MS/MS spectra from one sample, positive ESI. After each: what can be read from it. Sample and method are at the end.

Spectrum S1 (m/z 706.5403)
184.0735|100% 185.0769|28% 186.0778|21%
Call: Level 3: PC 30:0 | C38H76NO8P | [M+H]+.
Fragment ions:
184.0735: C5H15NO4P+

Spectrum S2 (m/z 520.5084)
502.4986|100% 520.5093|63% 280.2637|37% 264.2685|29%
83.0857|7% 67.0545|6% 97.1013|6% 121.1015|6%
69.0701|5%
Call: The ion is C34H66NO2+.
Fragment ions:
520.5093: C34H66NO2+ (precursor)
502.4986: C34H64NO+
280.2637: C18H34NO+
264.2685: C18H34N+
121.1015: C9H13+
97.1013: C7H13+
83.0857: C6H11+
69.0701: C5H9+
67.0545: C5H7+

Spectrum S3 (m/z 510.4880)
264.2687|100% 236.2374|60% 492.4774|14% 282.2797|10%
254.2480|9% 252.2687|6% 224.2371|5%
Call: Level 3: Cer 32:1;O2 | C32H63NO3 | [M+H]+.
Fragment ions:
492.4774: C32H62NO2+
282.2797: C18H36NO+
264.2687: C18H34N+
254.2480: C16H32NO+
252.2687: C17H34N+
236.2374: C16H30N+
224.2371: C15H30N+

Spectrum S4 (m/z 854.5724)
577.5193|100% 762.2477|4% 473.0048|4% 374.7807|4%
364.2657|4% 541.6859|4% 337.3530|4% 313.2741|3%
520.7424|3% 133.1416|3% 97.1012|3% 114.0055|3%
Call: PI 34:1, C43H81O13P, [M+NH4]+; phosphatidylinositol by its class-specific fragments. Sum composition; the individual chains are not resolved.
Fragment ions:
577.5193: C37H69O4+

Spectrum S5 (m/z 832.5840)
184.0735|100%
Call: Ion C48H83NO8P+, likely [M+H]+ of C48H82NO8P; structure open.
Fragment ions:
184.0735: C5H15NO4P+

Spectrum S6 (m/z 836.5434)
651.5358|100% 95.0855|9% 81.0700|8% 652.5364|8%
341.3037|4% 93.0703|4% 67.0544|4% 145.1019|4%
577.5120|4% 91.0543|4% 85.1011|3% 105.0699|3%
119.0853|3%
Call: Fragments are those of a phosphatidylserine. Mass fits PS 40:6, C46H78NO10P, as [M+H]+. Only the total of carbons and double bonds is known.
Fragment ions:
341.3037: C21H41O3+
95.0855: C7H11+
81.0700: C6H9+

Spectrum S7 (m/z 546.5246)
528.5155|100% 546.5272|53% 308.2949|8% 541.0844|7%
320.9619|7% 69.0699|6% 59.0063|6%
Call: The ion is C36H68NO2+.
Fragment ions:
546.5272: C36H68NO2+ (precursor)
528.5155: C36H66NO+
308.2949: C20H38NO+
69.0699: C5H9+

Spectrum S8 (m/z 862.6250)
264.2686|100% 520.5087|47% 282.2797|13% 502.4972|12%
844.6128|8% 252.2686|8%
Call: C46H87NO13, seen as [M+H]+: Hex2Cer 18:1;O2/16:0. Double-bond positions are not determined.
Fragment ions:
520.5087: C34H66NO2+
502.4972: C34H64NO+
282.2797: C18H36NO+
264.2686: C18H34N+
252.2686: C17H34N+

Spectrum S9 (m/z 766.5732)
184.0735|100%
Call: Lipid: PC O-36:5 (C44H80NO7P, [M+H]+). Only the total of carbons and double bonds is known.
Fragment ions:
184.0735: C5H15NO4P+

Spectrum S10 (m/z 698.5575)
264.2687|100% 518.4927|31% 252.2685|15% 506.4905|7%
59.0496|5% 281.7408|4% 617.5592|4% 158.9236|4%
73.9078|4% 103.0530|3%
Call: Level 3: HexCer 18:1;O2/16:1 | C40H75NO8 | [M+H]+. Double-bond positions are not determined.
Fragment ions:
518.4927: C34H64NO2+
264.2687: C18H34N+
252.2685: C17H34N+
59.0496: C3H7O+

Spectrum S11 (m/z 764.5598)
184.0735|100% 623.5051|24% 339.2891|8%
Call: Level 3: PC O-36:6 | C44H78NO7P | [M+H]+. Only the total of carbons and double bonds is known.
Fragment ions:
623.5051: C41H67O4+
339.2891: C21H39O3+
184.0735: C5H15NO4P+

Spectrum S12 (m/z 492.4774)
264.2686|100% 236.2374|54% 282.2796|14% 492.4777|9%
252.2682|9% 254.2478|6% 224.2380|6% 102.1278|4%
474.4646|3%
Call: ceramide; Cer 32:1;O2; C32H63NO3; [M+H-H2O]+. Sum composition; the individual chains are not resolved.
Fragment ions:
492.4777: C32H62NO2+ (precursor)
282.2796: C18H36NO+
264.2686: C18H34N+
254.2478: C16H32NO+
252.2682: C17H34N+
236.2374: C16H30N+
224.2380: C15H30N+

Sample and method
Sample origin: Homo sapiens
Acquired on: Thermo Q Exactive Orbitrap
Sample metadata: method: positive polarity, reversed-phase C18; material: LNCaP AI cells; extract: butanol-methanol (1:1); strain: LNCaP AI; chromatography: Reversed phase; Acquity CSH C18 (100 x 2.1mm, 1.7um)
Study: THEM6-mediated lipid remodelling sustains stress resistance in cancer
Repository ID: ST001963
